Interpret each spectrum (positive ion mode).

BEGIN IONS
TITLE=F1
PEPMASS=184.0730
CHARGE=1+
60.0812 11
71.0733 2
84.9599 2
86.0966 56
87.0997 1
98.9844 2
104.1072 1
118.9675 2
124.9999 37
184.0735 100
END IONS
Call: Composition C5H15NO4P+; not identified further. Possibly formed in the source. Estimated probability 1.00. Eluted at 5.9 min.
Fragment ions: 60.0812 C3H10N+; 86.0966 C5H12N+ (loss of H3PO4); 124.9999 C2H6O4P+ (loss of C3H9N); 184.0735 C5H15NO4P+ (precursor)

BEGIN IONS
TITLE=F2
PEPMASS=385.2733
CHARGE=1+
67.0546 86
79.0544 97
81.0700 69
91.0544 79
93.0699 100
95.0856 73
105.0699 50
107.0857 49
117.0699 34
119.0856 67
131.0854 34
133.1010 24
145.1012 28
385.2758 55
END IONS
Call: Composition C25H37O3+; not identified further. Estimated probability 0.99. Eluted at 5.9 min.
Fragment ions: 67.0546 C5H7+; 79.0544 C6H7+; 81.0700 C6H9+; 91.0544 C7H7+; 93.0699 C7H9+; 95.0856 C7H11+; 105.0699 C8H9+; 107.0857 C8H11+; 117.0699 C9H9+; 119.0856 C9H11+; 131.0854 C10H11+; 133.1010 C10H13+; 145.1012 C11H13+; 385.2758 C25H37O3+ (precursor)

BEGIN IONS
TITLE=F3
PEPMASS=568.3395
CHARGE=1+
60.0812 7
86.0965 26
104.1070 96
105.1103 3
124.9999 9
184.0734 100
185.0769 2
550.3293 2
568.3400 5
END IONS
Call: lysophosphatidylcholine; LPC 22:6; C30H50NO7P; [M+H]+. The chain is known only by its carbons and double bonds. Eluted at 6.0 min.
Fragment ions: 60.0812 C3H10N+; 86.0965 C5H12N+; 104.1070 C5H14NO+; 124.9999 C2H6O4P+; 184.0734 C5H15NO4P+; 568.3400 C30H51NO7P+ (precursor)

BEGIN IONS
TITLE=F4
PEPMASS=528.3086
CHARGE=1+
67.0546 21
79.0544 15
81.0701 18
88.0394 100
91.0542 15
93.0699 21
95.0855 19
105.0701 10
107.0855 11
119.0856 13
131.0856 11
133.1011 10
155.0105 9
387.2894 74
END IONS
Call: Lipid: LPE 22:5 (C27H46NO7P, [M+H]+). The chain is known only by its carbons and double bonds. Eluted at 6.1 min.
Fragment ions: 67.0546 C5H7+; 79.0544 C6H7+; 81.0701 C6H9+; 88.0394 C3H6NO2+; 91.0542 C7H7+; 93.0699 C7H9+; 95.0855 C7H11+; 105.0701 C8H9+; 107.0855 C8H11+; 119.0856 C9H11+; 131.0856 C10H11+; 133.1011 C10H13+; 155.0105 C3H8O5P+; 387.2894 C25H39O3+

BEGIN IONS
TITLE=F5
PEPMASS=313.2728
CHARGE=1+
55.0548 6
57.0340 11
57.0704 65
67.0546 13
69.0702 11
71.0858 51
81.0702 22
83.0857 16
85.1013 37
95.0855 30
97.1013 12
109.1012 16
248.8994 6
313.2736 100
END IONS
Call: Composition C19H37O3+; not identified further. Possibly formed in the source. Estimated probability 1.00. Eluted at 6.1 min.
Fragment ions: 55.0548 C4H7+; 57.0340 C3H5O+; 57.0704 C4H9+; 67.0546 C5H7+; 69.0702 C5H9+; 71.0858 C5H11+; 81.0702 C6H9+; 83.0857 C6H11+; 85.1013 C6H13+; 95.0855 C7H11+; 97.1013 C7H13+; 109.1012 C8H13+; 313.2736 C19H37O3+ (precursor)

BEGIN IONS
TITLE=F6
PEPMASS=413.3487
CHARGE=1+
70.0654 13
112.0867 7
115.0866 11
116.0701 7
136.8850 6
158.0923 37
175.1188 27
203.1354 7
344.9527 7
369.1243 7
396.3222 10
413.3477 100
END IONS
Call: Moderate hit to C16:0 N-Acyl Arginine, CCCCCCCCCCCCCCCC(=O)NC(CCCN=C(N)N)C(=O)O; C22H44N4O3 as [M+H]+. The formula is firmer than the structure. The spectrum does not place double bonds or branches. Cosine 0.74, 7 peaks. Eluted at 6.1 min.
Fragment ions: 70.0654 C4H8N+; 112.0867 C5H10N3+; 115.0866 C5H11N2O+; 116.0701 C5H10NO2+; 158.0923 C6H12N3O2+; 175.1188 C6H15N4O2+; 396.3222 C22H42N3O3+ (loss of NH3); 413.3477 C22H45N4O3+ (precursor)

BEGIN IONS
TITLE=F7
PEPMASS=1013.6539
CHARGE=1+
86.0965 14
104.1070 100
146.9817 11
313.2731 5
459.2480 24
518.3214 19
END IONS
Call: Composition C48H100N2NaO14P2+; not identified further. Class: Glycerophospholipids. Estimated probability 0.99. Eluted at 6.2 min.
Fragment ions: 86.0965 C5H12N+; 104.1070 C5H14NO+; 146.9817 C2H5NaO4P+; 518.3214 C24H50NNaO7P+

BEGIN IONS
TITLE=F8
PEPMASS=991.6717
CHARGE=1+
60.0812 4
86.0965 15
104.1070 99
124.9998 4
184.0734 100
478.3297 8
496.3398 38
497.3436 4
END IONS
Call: Composition C48H101N2O14P2+; not identified further. Estimated probability 0.98. Eluted at 6.2 min.
Fragment ions: 60.0812 C3H10N+; 86.0965 C5H12N+; 104.1070 C5H14NO+; 124.9998 C2H6O4P+; 184.0734 C5H15NO4P+; 496.3398 C24H51NO7P+

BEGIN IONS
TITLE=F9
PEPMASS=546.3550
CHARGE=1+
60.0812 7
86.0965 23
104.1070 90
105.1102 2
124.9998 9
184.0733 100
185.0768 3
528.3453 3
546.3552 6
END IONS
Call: Lipid: LPC 20:3 (C28H52NO7P, [M+H]+). Eluted at 6.2 min.
Fragment ions: 60.0812 C3H10N+; 86.0965 C5H12N+; 104.1070 C5H14NO+; 124.9998 C2H6O4P+; 184.0733 C5H15NO4P+; 546.3552 C28H53NO7P+ (precursor)

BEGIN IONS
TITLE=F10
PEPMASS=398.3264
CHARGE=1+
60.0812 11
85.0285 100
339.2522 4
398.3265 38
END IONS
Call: Fragments are those of a acylcarnitine. Mass fits CAR 16:1, C23H43NO4, as [M+H]+. Eluted at 6.2 min.
Fragment ions: 60.0812 C3H10N+; 85.0285 C4H5O2+; 339.2522 C20H35O4+ (loss of C3H9N); 398.3265 C23H44NO4+ (precursor)

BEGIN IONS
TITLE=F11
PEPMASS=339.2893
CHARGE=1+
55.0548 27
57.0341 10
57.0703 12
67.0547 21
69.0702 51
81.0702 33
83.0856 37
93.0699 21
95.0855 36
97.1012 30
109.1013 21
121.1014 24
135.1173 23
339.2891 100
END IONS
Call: Composition C21H39O3+; not identified further. Class: Glycerolipids. Estimated probability 1.00. Eluted at 6.3 min.
Fragment ions: 55.0548 C4H7+; 57.0341 C3H5O+; 57.0703 C4H9+; 67.0547 C5H7+; 69.0702 C5H9+; 81.0702 C6H9+; 83.0856 C6H11+; 93.0699 C7H9+; 95.0855 C7H11+; 97.1012 C7H13+; 109.1013 C8H13+; 121.1014 C9H13+; 135.1173 C10H15+; 339.2891 C21H39O3+ (precursor)

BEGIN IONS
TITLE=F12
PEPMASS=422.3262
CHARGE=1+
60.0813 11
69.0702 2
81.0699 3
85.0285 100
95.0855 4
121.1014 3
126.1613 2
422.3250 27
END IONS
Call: Composition C25H44NO4+; not identified further. Class: Fatty Acyls. Estimated probability 1.00. Eluted at 6.3 min.
Fragment ions: 60.0813 C3H10N+; 85.0285 C4H5O2+; 95.0855 C7H11+; 422.3250 C25H44NO4+ (precursor)

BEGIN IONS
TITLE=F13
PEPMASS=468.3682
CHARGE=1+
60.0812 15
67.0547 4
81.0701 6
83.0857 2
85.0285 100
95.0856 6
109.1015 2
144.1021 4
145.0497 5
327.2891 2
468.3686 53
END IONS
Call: Level 3: CAR 20:2;O | C27H49NO5 | [M+H]+. Eluted at 6.3 min.
Fragment ions: 60.0812 C3H10N+; 67.0547 C5H7+; 81.0701 C6H9+; 85.0285 C4H5O2+; 95.0856 C7H11+; 144.1021 C7H14NO2+; 145.0497 C6H9O4+; 468.3686 C27H50NO5+ (precursor)

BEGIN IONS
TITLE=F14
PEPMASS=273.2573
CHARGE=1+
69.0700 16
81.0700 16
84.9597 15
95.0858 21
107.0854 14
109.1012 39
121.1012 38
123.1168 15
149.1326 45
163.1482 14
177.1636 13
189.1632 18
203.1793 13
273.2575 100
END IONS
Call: Composition C20H33+; not identified further. Estimated probability 1.00. Eluted at 6.4 min.
Fragment ions: 69.0700 C5H9+; 81.0700 C6H9+; 95.0858 C7H11+; 107.0854 C8H11+; 109.1012 C8H13+; 121.1012 C9H13+; 123.1168 C9H15+; 149.1326 C11H17+; 163.1482 C12H19+; 177.1636 C13H21+ (loss of C7H12); 189.1632 C14H21+ (loss of C6H12); 203.1793 C15H23+ (loss of C5H10); 273.2575 C20H33+ (precursor)

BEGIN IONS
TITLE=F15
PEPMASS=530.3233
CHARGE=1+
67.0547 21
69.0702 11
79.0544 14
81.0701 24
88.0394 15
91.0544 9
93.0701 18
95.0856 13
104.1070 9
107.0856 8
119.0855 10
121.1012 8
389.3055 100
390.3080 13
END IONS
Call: lysophosphatidylethanolamine; LPE 22:4; C27H48NO7P; [M+H]+. Eluted at 6.4 min.
Fragment ions: 67.0547 C5H7+; 69.0702 C5H9+; 79.0544 C6H7+; 81.0701 C6H9+; 88.0394 C3H6NO2+; 91.0544 C7H7+; 93.0701 C7H9+; 95.0856 C7H11+; 107.0856 C8H11+; 119.0855 C9H11+; 121.1012 C9H13+; 389.3055 C25H41O3+

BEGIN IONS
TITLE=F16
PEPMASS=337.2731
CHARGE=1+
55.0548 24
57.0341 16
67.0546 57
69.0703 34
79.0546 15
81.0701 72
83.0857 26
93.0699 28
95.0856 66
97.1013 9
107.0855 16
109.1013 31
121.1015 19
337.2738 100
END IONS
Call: Composition C21H37O3+; not identified further. Estimated probability 1.00. Eluted at 6.4 min.
Fragment ions: 55.0548 C4H7+; 57.0341 C3H5O+; 67.0546 C5H7+; 69.0703 C5H9+; 79.0546 C6H7+; 81.0701 C6H9+; 83.0857 C6H11+; 93.0699 C7H9+; 95.0856 C7H11+; 97.1013 C7H13+; 107.0855 C8H11+; 109.1013 C8H13+; 121.1015 C9H13+; 337.2738 C21H37O3+ (precursor)

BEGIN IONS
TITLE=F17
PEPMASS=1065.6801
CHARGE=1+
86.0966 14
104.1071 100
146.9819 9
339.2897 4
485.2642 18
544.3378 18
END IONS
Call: Composition C52H104N2NaO14P2+; not identified further. Class: Glycerophospholipids. Estimated probability 0.99. Eluted at 6.4 min.
Fragment ions: 86.0966 C5H12N+; 104.1071 C5H14NO+; 146.9819 C2H5NaO4P+

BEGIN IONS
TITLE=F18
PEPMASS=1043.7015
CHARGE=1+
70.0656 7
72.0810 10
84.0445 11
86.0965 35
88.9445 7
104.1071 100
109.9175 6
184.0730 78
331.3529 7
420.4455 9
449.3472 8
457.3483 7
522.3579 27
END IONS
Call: Composition C52H105N2O14P2+; not identified further. Estimated probability 0.99. Eluted at 6.4 min.
Fragment ions: 70.0656 C4H8N+; 72.0810 C4H10N+; 84.0445 C4H6NO+; 86.0965 C5H12N+; 104.1071 C5H14NO+; 184.0730 C5H15NO4P+

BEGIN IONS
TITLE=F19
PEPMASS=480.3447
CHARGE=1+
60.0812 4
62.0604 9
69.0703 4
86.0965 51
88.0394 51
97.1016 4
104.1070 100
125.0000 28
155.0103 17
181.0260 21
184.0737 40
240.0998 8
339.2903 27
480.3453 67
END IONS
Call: Likely formula C24H50NO6P ([M+H]+, ion C24H51NO6P+). Class: Glycerophospholipids. Estimated probability 0.97. Eluted at 6.4 min.
Fragment ions: 62.0604 C2H8NO+; 69.0703 C5H9+; 86.0965 C5H12N+; 88.0394 C3H6NO2+; 97.1016 C7H13+; 104.1070 C5H14NO+; 125.0000 C2H6O4P+; 155.0103 C3H8O5P+; 181.0260 C5H10O5P+; 184.0737 C5H15NO4P+; 240.0998 C8H19NO5P+; 339.2903 C21H39O3+; 480.3453 C24H51NO6P+ (precursor)

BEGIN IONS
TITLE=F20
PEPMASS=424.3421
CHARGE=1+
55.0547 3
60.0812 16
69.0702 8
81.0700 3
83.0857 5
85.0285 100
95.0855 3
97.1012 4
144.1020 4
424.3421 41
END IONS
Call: Composition C25H46NO4+; not identified further. Class: Fatty Acyls. Estimated probability 1.00. Eluted at 6.4 min.
Fragment ions: 60.0812 C3H10N+; 69.0702 C5H9+; 83.0857 C6H11+; 85.0285 C4H5O2+; 424.3421 C25H46NO4+ (precursor)

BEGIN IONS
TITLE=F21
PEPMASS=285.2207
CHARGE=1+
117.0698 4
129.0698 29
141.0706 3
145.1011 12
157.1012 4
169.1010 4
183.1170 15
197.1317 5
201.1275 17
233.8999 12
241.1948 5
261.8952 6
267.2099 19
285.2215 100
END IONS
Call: Composition C20H29O+; not identified further. Estimated probability 1.00. Eluted at 6.4 min.
Fragment ions: 117.0698 C9H9+; 129.0698 C10H9+; 141.0706 C11H9+; 145.1011 C11H13+; 157.1012 C12H13+; 169.1010 C13H13+; 183.1170 C14H15+; 197.1317 C15H17+ (loss of C5H12O); 201.1275 C14H17O+ (loss of C6H12); 241.1948 C18H25+ (loss of C2H4O); 267.2099 C20H27+ (loss of H2O); 285.2215 C20H29O+ (precursor)

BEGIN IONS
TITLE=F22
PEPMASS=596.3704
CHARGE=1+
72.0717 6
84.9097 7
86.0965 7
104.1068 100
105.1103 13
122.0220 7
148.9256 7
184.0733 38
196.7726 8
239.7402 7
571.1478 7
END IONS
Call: Level 3: LPC 24:6 | C32H54NO7P | [M+H]+. Eluted at 6.5 min.
Fragment ions: 86.0965 C5H12N+; 104.1068 C5H14NO+; 184.0733 C5H15NO4P+

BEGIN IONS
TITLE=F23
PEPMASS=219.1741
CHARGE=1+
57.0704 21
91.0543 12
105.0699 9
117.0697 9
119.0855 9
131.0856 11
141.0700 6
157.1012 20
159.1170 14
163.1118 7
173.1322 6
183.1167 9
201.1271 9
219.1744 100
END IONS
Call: Likely formula C15H22O ([M+H]+, ion C15H23O+). Estimated probability 0.92. Eluted at 6.6 min.
Possible structures for C15H22O [M+H]+ (probability): 3,5-Di-tert-butylbenzaldehyde, CC(C)(C)c1cc(C=O)cc(C(C)(C)C)c1: 0.15; other: 0.85
Fragment ions: 57.0704 C4H9+; 91.0543 C7H7+; 105.0699 C8H9+; 117.0697 C9H9+; 119.0855 C9H11+; 131.0856 C10H11+ (loss of C5H12O); 157.1012 C12H13+ (loss of C3H10O); 159.1170 C12H15+ (loss of C3H8O); 163.1118 C11H15O+ (loss of C4H8); 173.1322 C13H17+ (loss of C2H6O); 219.1744 C15H23O+ (precursor)

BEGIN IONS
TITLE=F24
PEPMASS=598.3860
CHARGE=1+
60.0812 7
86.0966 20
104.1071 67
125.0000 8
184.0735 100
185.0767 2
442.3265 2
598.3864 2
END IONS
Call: [M+H]+ of LPC 24:5, C32H56NO7P (rule-based lipid annotation). Double-bond position and branching are not determined. Eluted at 6.7 min.
Fragment ions: 60.0812 C3H10N+; 86.0966 C5H12N+; 104.1071 C5H14NO+; 125.0000 C2H6O4P+; 184.0735 C5H15NO4P+; 598.3864 C32H57NO7P+ (precursor)

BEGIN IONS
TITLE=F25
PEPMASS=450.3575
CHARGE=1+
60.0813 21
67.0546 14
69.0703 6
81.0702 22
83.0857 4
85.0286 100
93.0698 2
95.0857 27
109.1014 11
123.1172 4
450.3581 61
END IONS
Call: Composition C27H48NO4+; not identified further. Class: Fatty Acyls. Estimated probability 1.00. Eluted at 6.7 min.
Fragment ions: 60.0813 C3H10N+; 67.0546 C5H7+; 69.0703 C5H9+; 81.0702 C6H9+; 83.0857 C6H11+; 85.0286 C4H5O2+; 95.0857 C7H11+; 109.1014 C8H13+; 450.3581 C27H48NO4+ (precursor)

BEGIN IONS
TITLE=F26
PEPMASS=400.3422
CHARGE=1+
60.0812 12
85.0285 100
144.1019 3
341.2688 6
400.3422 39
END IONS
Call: Composition C23H46NO4+; not identified further. Class: Fatty Acyls. Estimated probability 1.00. Eluted at 6.7 min.
Fragment ions: 60.0812 C3H10N+; 85.0285 C4H5O2+; 341.2688 C20H37O4+ (loss of C3H9N); 400.3422 C23H46NO4+ (precursor)

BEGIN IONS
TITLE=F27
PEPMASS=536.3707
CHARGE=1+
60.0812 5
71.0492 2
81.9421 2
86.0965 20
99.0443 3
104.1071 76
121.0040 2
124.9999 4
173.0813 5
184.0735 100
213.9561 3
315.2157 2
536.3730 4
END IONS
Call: lysophosphatidylcholine; LPC 19:1; C27H54NO7P; [M+H]+. Eluted at 6.7 min.
Fragment ions: 60.0812 C3H10N+; 86.0965 C5H12N+; 104.1071 C5H14NO+; 173.0813 C8H13O4+; 184.0735 C5H15NO4P+; 536.3730 C27H55NO7P+ (precursor)

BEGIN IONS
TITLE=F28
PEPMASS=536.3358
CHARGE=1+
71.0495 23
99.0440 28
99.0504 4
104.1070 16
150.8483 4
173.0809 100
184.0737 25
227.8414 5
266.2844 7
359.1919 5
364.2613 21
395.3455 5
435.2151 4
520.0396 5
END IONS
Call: Composition C26H51NO8P+; not identified further. Class: Glycerophospholipids. Estimated probability 0.98. Eluted at 6.7 min.
Fragment ions: 71.0495 C4H7O+; 99.0440 C5H7O2+; 104.1070 C5H14NO+; 173.0809 C8H13O4+; 184.0737 C5H15NO4P+; 266.2844 C18H36N+; 364.2613 C18H39NO4P+; 435.2151 C20H36O8P+

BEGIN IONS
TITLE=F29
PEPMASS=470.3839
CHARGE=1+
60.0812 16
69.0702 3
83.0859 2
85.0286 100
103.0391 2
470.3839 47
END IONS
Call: [M+H]+ of CAR 20:1;O, C27H51NO5 (rule-based lipid annotation). Eluted at 6.7 min.
Fragment ions: 60.0812 C3H10N+; 85.0286 C4H5O2+; 470.3839 C27H52NO5+ (precursor)

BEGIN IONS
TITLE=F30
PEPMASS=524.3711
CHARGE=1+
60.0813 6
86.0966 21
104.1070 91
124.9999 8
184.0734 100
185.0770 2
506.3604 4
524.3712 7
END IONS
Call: Fragments are those of a lysophosphatidylcholine. Mass fits LPC 18:0, C26H54NO7P, as [M+H]+. Eluted at 6.8 min.
Fragment ions: 60.0813 C3H10N+; 86.0966 C5H12N+; 104.1070 C5H14NO+; 124.9999 C2H6O4P+; 184.0734 C5H15NO4P+; 524.3712 C26H55NO7P+ (precursor)

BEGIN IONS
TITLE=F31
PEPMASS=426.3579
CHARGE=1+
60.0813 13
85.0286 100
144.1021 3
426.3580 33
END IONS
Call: Composition C25H48NO4+; not identified further. Class: Fatty Acyls. Estimated probability 1.00. Eluted at 6.8 min.
Fragment ions: 60.0813 C3H10N+; 85.0286 C4H5O2+; 426.3580 C25H48NO4+ (precursor)

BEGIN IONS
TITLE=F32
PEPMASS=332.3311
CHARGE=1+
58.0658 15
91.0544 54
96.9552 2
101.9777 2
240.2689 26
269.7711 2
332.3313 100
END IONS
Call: Composition C23H42N+; not identified further. Class: Benzene and substituted derivatives. Estimated probability 1.00. Eluted at 6.9 min.
Fragment ions: 58.0658 C3H8N+; 91.0544 C7H7+; 240.2689 C16H34N+ (loss of C7H8); 332.3313 C23H42N+ (precursor)

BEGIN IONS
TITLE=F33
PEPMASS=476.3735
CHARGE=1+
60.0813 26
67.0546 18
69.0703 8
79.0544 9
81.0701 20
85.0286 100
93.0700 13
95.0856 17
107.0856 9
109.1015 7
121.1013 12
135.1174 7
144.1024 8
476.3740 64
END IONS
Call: Composition C29H50NO4+; not identified further. Class: Fatty Acyls. Estimated probability 1.00. Eluted at 6.9 min.
Fragment ions: 60.0813 C3H10N+; 67.0546 C5H7+; 69.0703 C5H9+; 79.0544 C6H7+; 81.0701 C6H9+; 85.0286 C4H5O2+; 93.0700 C7H9+; 95.0856 C7H11+; 107.0856 C8H11+; 109.1015 C8H13+; 121.1013 C9H13+; 135.1174 C10H15+; 144.1024 C7H14NO2+; 476.3740 C29H50NO4+ (precursor)

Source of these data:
Organism or sample type: Mus musculus
Mass spectrometer: Q Exactive
Preparation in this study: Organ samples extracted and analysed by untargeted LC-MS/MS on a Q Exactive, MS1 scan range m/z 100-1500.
Material: spleen
Sex: female
Title: ABX 3D Mouse Plates 22-28
